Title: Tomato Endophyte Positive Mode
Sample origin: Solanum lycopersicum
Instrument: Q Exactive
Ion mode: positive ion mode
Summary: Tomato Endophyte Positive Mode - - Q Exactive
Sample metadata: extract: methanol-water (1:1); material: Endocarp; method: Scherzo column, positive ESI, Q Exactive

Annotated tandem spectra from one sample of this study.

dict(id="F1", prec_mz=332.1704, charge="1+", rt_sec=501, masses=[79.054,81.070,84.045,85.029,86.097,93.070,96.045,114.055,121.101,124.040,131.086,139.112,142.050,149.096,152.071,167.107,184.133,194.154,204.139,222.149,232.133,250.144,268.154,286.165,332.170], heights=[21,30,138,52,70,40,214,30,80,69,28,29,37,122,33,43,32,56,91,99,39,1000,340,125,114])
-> Ion formula C15H26NO7+; adduct and structure open. Likely class: Carboxylic acids and derivatives.
Assigned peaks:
m/z 84.045 C4H6NO+
m/z 85.029 C4H5O2+
m/z 86.097 C5H12N+
m/z 93.070 C7H9+
m/z 96.045 C5H6NO+
m/z 121.101 C9H13+
m/z 124.040 C6H6NO2+
m/z 149.096 C10H13O+
m/z 167.107 C10H15O2+
m/z 194.154 C12H20NO+
m/z 204.139 C13H18NO+
m/z 222.149 C13H20NO2+
m/z 250.144 C14H20NO3+ (CH6O4 lost)
m/z 268.154 C14H22NO4+ (CH2O2 + H2O lost)
m/z 286.165 C14H24NO5+ (CH2O2 lost)
m/z 332.170 C15H26NO7+ precursor

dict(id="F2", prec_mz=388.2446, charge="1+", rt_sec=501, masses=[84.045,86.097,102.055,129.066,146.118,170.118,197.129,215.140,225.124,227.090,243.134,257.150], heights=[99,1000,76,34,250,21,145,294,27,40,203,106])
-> Ion C18H34N3O6+, likely [M+H]+ of C18H33N3O6; structure open. Likely class: Polypeptides.
Assigned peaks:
m/z 84.045 C4H6NO+
m/z 86.097 C5H12N+
m/z 102.055 C4H8NO2+
m/z 146.118 C7H16NO2+
m/z 197.129 C10H17N2O2+
m/z 215.140 C10H19N2O3+
m/z 243.134 C11H19N2O4+
m/z 257.150 C12H21N2O4+

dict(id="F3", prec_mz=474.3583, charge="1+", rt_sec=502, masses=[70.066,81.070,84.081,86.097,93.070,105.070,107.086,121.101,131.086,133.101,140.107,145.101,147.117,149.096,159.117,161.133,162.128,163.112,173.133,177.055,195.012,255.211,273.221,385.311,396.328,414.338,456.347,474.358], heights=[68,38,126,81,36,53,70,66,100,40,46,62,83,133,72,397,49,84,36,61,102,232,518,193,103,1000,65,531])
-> Ion formula C29H48NO4+; adduct and structure open.
Assigned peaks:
m/z 70.066 C4H8N+
m/z 84.081 C5H10N+
m/z 86.097 C5H12N+
m/z 105.070 C8H9+
m/z 107.086 C8H11+
m/z 121.101 C9H13+
m/z 131.086 C10H11+
m/z 140.107 C8H14NO+
m/z 145.101 C11H13+
m/z 147.117 C11H15+
m/z 149.096 C10H13O+
m/z 159.117 C12H15+
m/z 161.133 C12H17+
m/z 162.128 C11H16N+
m/z 163.112 C11H15O+
m/z 177.055 C10H9O3+
m/z 255.211 C19H27+
m/z 273.221 C19H29O+
m/z 385.311 C26H41O2+ (C3H7NO2 lost)
m/z 396.328 C27H42NO+ (C2H6O3 lost)
m/z 414.338 C27H44NO2+ (C2H4O2 lost)
m/z 456.347 C29H46NO3+ (H2O lost)
m/z 474.358 C29H48NO4+ precursor

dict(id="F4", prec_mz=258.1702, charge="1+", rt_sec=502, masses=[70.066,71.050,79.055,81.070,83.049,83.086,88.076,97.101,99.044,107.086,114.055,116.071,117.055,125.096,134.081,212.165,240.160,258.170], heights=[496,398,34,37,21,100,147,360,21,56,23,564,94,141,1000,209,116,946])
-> Ion formula C13H24NO4+; adduct and structure open.
Assigned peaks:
m/z 70.066 C4H8N+
m/z 71.050 C4H7O+
m/z 83.086 C6H11+
m/z 88.076 C4H10NO+
m/z 97.101 C7H13+
m/z 107.086 C8H11+
m/z 116.071 C5H10NO2+
m/z 117.055 C5H9O3+
m/z 125.096 C8H13O+
m/z 134.081 C5H12NO3+
m/z 212.165 C12H22NO2+ (CH2O2 lost)
m/z 240.160 C13H22NO3+ (H2O lost)
m/z 258.170 C13H24NO4+ precursor

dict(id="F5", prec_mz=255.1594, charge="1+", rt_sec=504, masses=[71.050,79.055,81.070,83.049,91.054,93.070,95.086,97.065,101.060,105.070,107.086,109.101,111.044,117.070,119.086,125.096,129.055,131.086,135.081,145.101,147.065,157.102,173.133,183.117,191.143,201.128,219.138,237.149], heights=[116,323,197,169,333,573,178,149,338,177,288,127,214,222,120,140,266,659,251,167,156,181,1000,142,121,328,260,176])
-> Ion formula C14H23O4+; adduct and structure open.
Assigned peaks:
m/z 71.050 C4H7O+
m/z 79.055 C6H7+
m/z 81.070 C6H9+
m/z 83.049 C5H7O+
m/z 91.054 C7H7+
m/z 93.070 C7H9+
m/z 95.086 C7H11+
m/z 97.065 C6H9O+
m/z 101.060 C5H9O2+
m/z 105.070 C8H9+
m/z 107.086 C8H11+
m/z 109.101 C8H13+
m/z 111.044 C6H7O2+
m/z 117.070 C9H9+
m/z 119.086 C9H11+
m/z 125.096 C8H13O+
m/z 129.055 C6H9O3+
m/z 131.086 C10H11+
m/z 135.081 C9H11O+
m/z 145.101 C11H13+
m/z 147.065 C6H11O4+
m/z 157.102 C12H13+ (C2H10O4 lost)
m/z 173.133 C13H17+ (CH6O4 lost)
m/z 183.117 C14H15+ (H8O4 lost)
m/z 191.143 C13H19O+ (CH2O2 + H2O lost)
m/z 201.128 C14H17O+ (3 H2O lost)
m/z 219.138 C14H19O2+ (2 H2O lost)
m/z 237.149 C14H21O3+ (H2O lost)

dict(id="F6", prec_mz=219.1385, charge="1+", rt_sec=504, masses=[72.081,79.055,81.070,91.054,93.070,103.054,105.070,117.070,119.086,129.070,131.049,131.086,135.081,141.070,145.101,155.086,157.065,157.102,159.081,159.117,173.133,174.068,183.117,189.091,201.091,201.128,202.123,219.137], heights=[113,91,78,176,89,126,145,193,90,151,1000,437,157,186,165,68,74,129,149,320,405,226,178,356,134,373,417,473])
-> Ion formula C14H19O2+; adduct and structure open.
Assigned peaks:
m/z 79.055 C6H7+
m/z 81.070 C6H9+
m/z 91.054 C7H7+
m/z 93.070 C7H9+
m/z 103.054 C8H7+
m/z 105.070 C8H9+
m/z 117.070 C9H9+
m/z 119.086 C9H11+
m/z 129.070 C10H9+ (C4H10O2 lost)
m/z 131.049 C9H7O+ (C5H12O lost)
m/z 131.086 C10H11+ (C4H8O2 lost)
m/z 135.081 C9H11O+ (C5H8O lost)
m/z 141.070 C11H9+ (C3H10O2 lost)
m/z 145.101 C11H13+ (C3H6O2 lost)
m/z 155.086 C12H11+ (C2H8O2 lost)
m/z 157.065 C11H9O+ (C3H10O lost)
m/z 157.102 C12H13+ (C2H6O2 lost)
m/z 159.081 C11H11O+ (C3H8O lost)
m/z 159.117 C12H15+ (C2H4O2 lost)
m/z 173.133 C13H17+ (CH2O2 lost)
m/z 183.117 C14H15+ (2 H2O lost)
m/z 189.091 C12H13O2+ (C2H6 lost)
m/z 201.128 C14H17O+ (H2O lost)
m/z 219.137 C14H19O2+ precursor

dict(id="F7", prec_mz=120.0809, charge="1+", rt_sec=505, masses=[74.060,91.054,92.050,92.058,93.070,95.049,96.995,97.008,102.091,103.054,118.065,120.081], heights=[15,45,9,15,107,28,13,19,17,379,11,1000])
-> Ion formula C8H10N+; adduct and structure open. Possibly formed in the source.
Assigned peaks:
m/z 91.054 C7H7+ (CH3N lost)
m/z 93.070 C7H9+ (HCN lost)
m/z 103.054 C8H7+ (NH3 lost)
m/z 120.081 C8H10N+ precursor

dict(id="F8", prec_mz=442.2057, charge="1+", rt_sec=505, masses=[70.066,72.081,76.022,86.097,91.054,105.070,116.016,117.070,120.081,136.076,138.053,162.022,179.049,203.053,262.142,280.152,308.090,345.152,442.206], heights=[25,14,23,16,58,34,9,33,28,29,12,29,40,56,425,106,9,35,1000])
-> Ion C19H33NNaO9+, likely [M+Na]+ of C19H33NO9; structure open.
Assigned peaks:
m/z 70.066 C4H8N+
m/z 91.054 C7H7+
m/z 105.070 C8H9+
m/z 117.070 C9H9+
m/z 120.081 C8H10N+
m/z 136.076 C8H10NO+
m/z 179.049 C13H7O+
m/z 203.053 C6H12NaO6+
m/z 262.142 C13H21NNaO3+
m/z 280.152 C13H23NNaO4+
m/z 345.152 C14H26NaO8+ (C5H7NO lost)
m/z 442.206 C19H33NNaO9+ precursor

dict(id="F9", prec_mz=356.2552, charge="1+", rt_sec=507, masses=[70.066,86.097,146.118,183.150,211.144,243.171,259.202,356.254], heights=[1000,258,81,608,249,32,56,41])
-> Ion C18H34N3O4+, likely [M+H]+ of C18H33N3O4; structure open.
Assigned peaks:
m/z 70.066 C4H8N+
m/z 86.097 C5H12N+
m/z 146.118 C7H16NO2+
m/z 183.150 C10H19N2O+
m/z 211.144 C11H19N2O2+
m/z 259.202 C13H27N2O3+ (C5H7NO lost)
m/z 356.254 C18H34N3O4+ precursor

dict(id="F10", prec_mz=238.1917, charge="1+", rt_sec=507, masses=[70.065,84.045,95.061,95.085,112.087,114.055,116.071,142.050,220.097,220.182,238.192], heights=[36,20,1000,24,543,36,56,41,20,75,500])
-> Ion C13H24N3O+, likely [M+H]+ of C13H23N3O; structure open. Likely class: Fatty Acyls.
Assigned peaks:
m/z 95.061 C5H7N2+
m/z 112.087 C5H10N3+
m/z 238.192 C13H24N3O+ precursor

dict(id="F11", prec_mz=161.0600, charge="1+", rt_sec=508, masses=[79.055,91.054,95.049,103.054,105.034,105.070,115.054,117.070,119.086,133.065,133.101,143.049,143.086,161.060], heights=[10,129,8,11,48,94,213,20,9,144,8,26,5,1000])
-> Ion formula C10H9O2+; adduct and structure open.
Assigned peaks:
m/z 79.055 C6H7+ (C4H2O2 lost)
m/z 91.054 C7H7+ (C3H2O2 lost)
m/z 103.054 C8H7+ (C2H2O2 lost)
m/z 105.034 C7H5O+ (C3H4O lost)
m/z 105.070 C8H9+ (C2O2 lost)
m/z 115.054 C9H7+ (CH2O2 lost)
m/z 117.070 C9H9+ (CO2 lost)
m/z 133.065 C9H9O+ (CO lost)
m/z 143.049 C10H7O+ (H2O lost)
m/z 161.060 C10H9O2+ precursor

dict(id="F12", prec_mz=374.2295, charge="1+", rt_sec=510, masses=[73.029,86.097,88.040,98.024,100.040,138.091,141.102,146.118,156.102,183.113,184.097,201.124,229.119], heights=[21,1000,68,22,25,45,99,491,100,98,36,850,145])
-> Ion C17H32N3O6+, likely [M+H]+ of C17H31N3O6; structure open. Likely class: Polypeptides.
Assigned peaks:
m/z 86.097 C5H12N+
m/z 88.040 C3H6NO2+
m/z 138.091 C8H12NO+
m/z 141.102 C7H13N2O+
m/z 146.118 C7H16NO2+
m/z 156.102 C8H14NO2+
m/z 183.113 C9H15N2O2+
m/z 201.124 C9H17N2O3+
m/z 229.119 C10H17N2O4+

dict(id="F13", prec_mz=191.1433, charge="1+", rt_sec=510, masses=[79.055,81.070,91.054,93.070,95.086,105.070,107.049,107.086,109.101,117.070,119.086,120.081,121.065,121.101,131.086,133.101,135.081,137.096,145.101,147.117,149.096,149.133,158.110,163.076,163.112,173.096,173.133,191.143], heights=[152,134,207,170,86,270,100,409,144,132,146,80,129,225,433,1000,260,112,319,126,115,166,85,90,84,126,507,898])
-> Ion formula C13H19O+; adduct and structure open.
Assigned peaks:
m/z 79.055 C6H7+
m/z 81.070 C6H9+
m/z 91.054 C7H7+
m/z 93.070 C7H9+ (C6H10O lost)
m/z 95.086 C7H11+ (C6H8O lost)
m/z 105.070 C8H9+ (C5H10O lost)
m/z 107.049 C7H7O+ (C6H12 lost)
m/z 107.086 C8H11+ (C5H8O lost)
m/z 109.101 C8H13+ (C5H6O lost)
m/z 117.070 C9H9+ (C4H10O lost)
m/z 119.086 C9H11+ (C4H8O lost)
m/z 121.065 C8H9O+ (C5H10 lost)
m/z 121.101 C9H13+ (C4H6O lost)
m/z 131.086 C10H11+ (C3H8O lost)
m/z 133.101 C10H13+ (C3H6O lost)
m/z 135.081 C9H11O+ (C4H8 lost)
m/z 137.096 C9H13O+ (C4H6 lost)
m/z 145.101 C11H13+ (C2H6O lost)
m/z 147.117 C11H15+ (C2H4O lost)
m/z 149.096 C10H13O+ (C3H6 lost)
m/z 149.133 C11H17+ (C2H2O lost)
m/z 163.112 C11H15O+ (C2H4 lost)
m/z 173.133 C13H17+ (H2O lost)
m/z 191.143 C13H19O+ precursor

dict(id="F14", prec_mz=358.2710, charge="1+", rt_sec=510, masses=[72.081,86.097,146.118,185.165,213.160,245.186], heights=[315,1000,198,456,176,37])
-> Ion C18H36N3O4+, likely [M+H]+ of C18H35N3O4; structure open.
Assigned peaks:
m/z 72.081 C4H10N+
m/z 86.097 C5H12N+
m/z 146.118 C7H16NO2+
m/z 185.165 C10H21N2O+
m/z 213.160 C11H21N2O2+

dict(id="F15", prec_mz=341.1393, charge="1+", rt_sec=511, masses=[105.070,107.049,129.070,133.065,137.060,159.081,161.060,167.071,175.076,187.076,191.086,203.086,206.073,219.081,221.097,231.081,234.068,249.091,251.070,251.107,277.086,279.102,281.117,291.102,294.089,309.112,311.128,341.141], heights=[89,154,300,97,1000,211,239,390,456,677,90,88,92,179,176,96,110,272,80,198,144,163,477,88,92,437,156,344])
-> Ion formula C20H21O5+; adduct and structure open.
Assigned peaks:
m/z 105.070 C8H9+
m/z 107.049 C7H7O+
m/z 129.070 C10H9+
m/z 133.065 C9H9O+
m/z 137.060 C8H9O2+
m/z 159.081 C11H11O+
m/z 161.060 C10H9O2+
m/z 167.071 C9H11O3+
m/z 175.076 C11H11O2+
m/z 187.076 C12H11O2+
m/z 191.086 C15H11+
m/z 203.086 C16H11+
m/z 219.081 C16H11O+
m/z 221.097 C16H13O+
m/z 231.081 C17H11O+
m/z 234.068 C16H10O2+•
m/z 249.091 C17H13O2+ (C3H8O3 lost)
m/z 251.070 C16H11O3+ (C4H10O2 lost)
m/z 251.107 C17H15O2+ (C3H6O3 lost)
m/z 277.086 C18H13O3+ (C2H8O2 lost)
m/z 279.102 C18H15O3+ (C2H6O2 lost)
m/z 281.117 C18H17O3+ (C2H4O2 lost)
m/z 291.102 C19H15O3+ (CH6O2 lost)
m/z 309.112 C19H17O4+ (CH4O lost)
m/z 311.128 C19H19O4+ (CH2O lost)
m/z 341.141 C20H21O5+ precursor

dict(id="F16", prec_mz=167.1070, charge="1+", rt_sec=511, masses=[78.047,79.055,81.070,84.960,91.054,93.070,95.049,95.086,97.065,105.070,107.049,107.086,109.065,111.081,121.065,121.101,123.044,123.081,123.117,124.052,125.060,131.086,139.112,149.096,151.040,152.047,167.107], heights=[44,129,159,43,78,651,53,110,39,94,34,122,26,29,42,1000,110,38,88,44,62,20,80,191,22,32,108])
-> Ion C10H15O2+, likely [M+H]+ of C10H14O2; structure open.
Assigned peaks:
m/z 79.055 C6H7+ (C4H8O2 lost)
m/z 81.070 C6H9+ (C4H6O2 lost)
m/z 91.054 C7H7+ (C3H8O2 lost)
m/z 93.070 C7H9+ (C3H6O2 lost)
m/z 95.049 C6H7O+ (C4H8O lost)
m/z 95.086 C7H11+ (C3H4O2 lost)
m/z 105.070 C8H9+ (C2H6O2 lost)
m/z 107.086 C8H11+ (C2H4O2 lost)
m/z 121.065 C8H9O+ (C2H6O lost)
m/z 121.101 C9H13+ (CH2O2 lost)
m/z 123.044 C7H7O2+ (C3H8 lost)
m/z 123.117 C9H15+ (CO2 lost)
m/z 125.060 C7H9O2+ (C3H6 lost)
m/z 139.112 C9H15O+ (CO lost)
m/z 149.096 C10H13O+ (H2O lost)
m/z 167.107 C10H15O2+ precursor
Ranked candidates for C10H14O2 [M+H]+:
Nepetalactone, CC1=COC(=O)C2C(C)CCC12: 0.04
3-propan-2-ylidene-5-prop-1-en-2-yloxolan-2-one, C=C(C)C1CC(=C(C)C)C(=O)O1: 0.04
Mintlactone, CC1=C2CCC(C)CC2OC1=O: 0.04
2,4-dimethyl-3-(2-methylprop-1-enyl)-2H-furan-5-one, CC(C)=CC1=C(C)C(=O)OC1C: 0.04
none of these: 0.84

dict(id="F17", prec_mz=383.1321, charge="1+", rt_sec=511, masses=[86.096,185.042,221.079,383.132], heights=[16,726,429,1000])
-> Ion C16H24NaO9+, likely [M+Na]+ of C16H24O9; structure open.
Assigned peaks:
m/z 185.042 C6H10NaO5+
m/z 221.079 C10H14NaO4+
m/z 383.132 C16H24NaO9+ precursor

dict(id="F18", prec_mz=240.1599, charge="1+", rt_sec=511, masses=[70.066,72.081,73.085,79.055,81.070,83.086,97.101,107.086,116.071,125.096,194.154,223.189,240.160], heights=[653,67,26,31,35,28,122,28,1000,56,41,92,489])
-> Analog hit: 3-hydroxylauroyl proline | CCCCCCCCCC(O)CC(=O)N1CCCC1C(=O)O | [M+H-H2O]+ | delta -56.0626 | -C4H8. That gives C13H22NO3+. The scaffold is a hypothesis.
Assigned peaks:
m/z 70.066 C4H8N+
m/z 79.055 C6H7+
m/z 81.070 C6H9+
m/z 83.086 C6H11+
m/z 97.101 C7H13+
m/z 107.086 C8H11+
m/z 116.071 C5H10NO2+
m/z 125.096 C8H13O+
m/z 194.154 C12H20NO+ (CH2O2 lost)
m/z 240.160 C13H22NO3+ precursor

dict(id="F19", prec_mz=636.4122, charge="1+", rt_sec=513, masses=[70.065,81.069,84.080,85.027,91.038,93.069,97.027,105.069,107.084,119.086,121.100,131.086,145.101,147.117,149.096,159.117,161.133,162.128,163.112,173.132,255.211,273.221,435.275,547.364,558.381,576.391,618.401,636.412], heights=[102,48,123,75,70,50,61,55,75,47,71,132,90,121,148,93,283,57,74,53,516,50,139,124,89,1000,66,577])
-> Ion C35H58NO9+, likely [M+H]+ of C35H57NO9; structure open. Likely class: Steroids and steroid derivatives.
Assigned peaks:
m/z 70.065 C4H8N+
m/z 81.069 C6H9+
m/z 119.086 C9H11+
m/z 131.086 C10H11+
m/z 145.101 C11H13+
m/z 147.117 C11H15+
m/z 149.096 C10H13O+
m/z 159.117 C12H15+
m/z 161.133 C12H17+
m/z 162.128 C11H16N+
m/z 163.112 C11H15O+
m/z 173.132 C13H17+
m/z 255.211 C19H27+
m/z 273.221 C19H29O+
m/z 435.275 C25H39O6+
m/z 547.364 C32H51O7+ (C3H7NO2 lost)
m/z 558.381 C33H52NO6+ (C2H6O3 lost)
m/z 576.391 C33H54NO7+ (C2H4O2 lost)
m/z 618.401 C35H56NO8+ (H2O lost)
m/z 636.412 C35H58NO9+ precursor
Ranked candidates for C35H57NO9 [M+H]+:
CC(=O)OC1CC(C)CNC12OC1CC3C4CCC5CC(OC6OC(CO)C(O)C(O)C6O)CCC5(C)C4CCC3(C)C1C2C (in silico): 0.18
none of these: 0.82

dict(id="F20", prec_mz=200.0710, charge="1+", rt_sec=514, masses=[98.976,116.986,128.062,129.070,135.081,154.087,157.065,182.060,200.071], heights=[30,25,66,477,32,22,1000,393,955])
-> Ion formula C12H10NO2+; adduct and structure open. Possibly formed in the source.
Assigned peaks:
m/z 129.070 C10H9+ (C2HNO2 lost)
m/z 157.065 C11H9O+ (HNCO lost)
m/z 182.060 C12H8NO+ (H2O lost)
m/z 200.071 C12H10NO2+ precursor

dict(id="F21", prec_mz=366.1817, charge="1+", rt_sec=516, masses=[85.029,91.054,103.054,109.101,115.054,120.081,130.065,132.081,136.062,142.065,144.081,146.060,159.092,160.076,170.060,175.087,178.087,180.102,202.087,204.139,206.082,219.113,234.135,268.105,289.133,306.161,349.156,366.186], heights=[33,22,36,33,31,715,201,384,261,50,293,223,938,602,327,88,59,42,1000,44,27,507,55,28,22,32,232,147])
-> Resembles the [M+H]+ spectrum of Trp-Phe (NC(Cc1c[nH]c2ccccc12)C(=O)NC(Cc1ccccc1)C(=O)O, m/z 352.1656); the precursor differs by +CH2. Likely C21H23N3O3, observed as [M+H]+. Treat the relationship as a lead only.
Assigned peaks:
m/z 103.054 C8H7+
m/z 115.054 C9H7+
m/z 120.081 C8H10N+
m/z 130.065 C9H8N+
m/z 132.081 C9H10N+
m/z 142.065 C10H8N+
m/z 144.081 C10H10N+
m/z 146.060 C9H8NO+
m/z 159.092 C10H11N2+
m/z 160.076 C10H10NO+
m/z 170.060 C11H8NO+
m/z 175.087 C10H11N2O+
m/z 180.102 C10H14NO2+
m/z 202.087 C12H12NO2+
m/z 206.082 C11H12NO3+
m/z 289.133 C19H17N2O+ (C2H7NO2 lost)
m/z 349.156 C21H21N2O3+ (NH3 lost)

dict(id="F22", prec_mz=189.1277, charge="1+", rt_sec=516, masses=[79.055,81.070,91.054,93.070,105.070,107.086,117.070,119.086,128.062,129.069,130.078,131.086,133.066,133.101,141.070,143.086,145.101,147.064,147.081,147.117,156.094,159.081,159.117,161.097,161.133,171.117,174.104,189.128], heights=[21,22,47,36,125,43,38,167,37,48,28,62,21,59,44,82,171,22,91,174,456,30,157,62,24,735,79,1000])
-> Ion formula C13H17O+; adduct and structure open.
Assigned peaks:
m/z 91.054 C7H7+ (C6H10O lost)
m/z 93.070 C7H9+ (C6H8O lost)
m/z 105.070 C8H9+ (C5H8O lost)
m/z 107.086 C8H11+ (C5H6O lost)
m/z 117.070 C9H9+ (C4H8O lost)
m/z 119.086 C9H11+ (C4H6O lost)
m/z 129.069 C10H9+ (C3H8O lost)
m/z 131.086 C10H11+ (C3H6O lost)
m/z 133.101 C10H13+ (C3H4O lost)
m/z 141.070 C11H9+ (C2H8O lost)
m/z 143.086 C11H11+ (C2H6O lost)
m/z 145.101 C11H13+ (C2H4O lost)
m/z 147.081 C10H11O+ (C3H6 lost)
m/z 147.117 C11H15+ (C2H2O lost)
m/z 156.094 C12H12+•
m/z 159.081 C11H11O+ (C2H6 lost)
m/z 159.117 C12H15+ (CH2O lost)
m/z 161.097 C11H13O+ (C2H4 lost)
m/z 171.117 C13H15+ (H2O lost)
m/z 174.104 C12H14O+•
m/z 189.128 C13H17O+ precursor
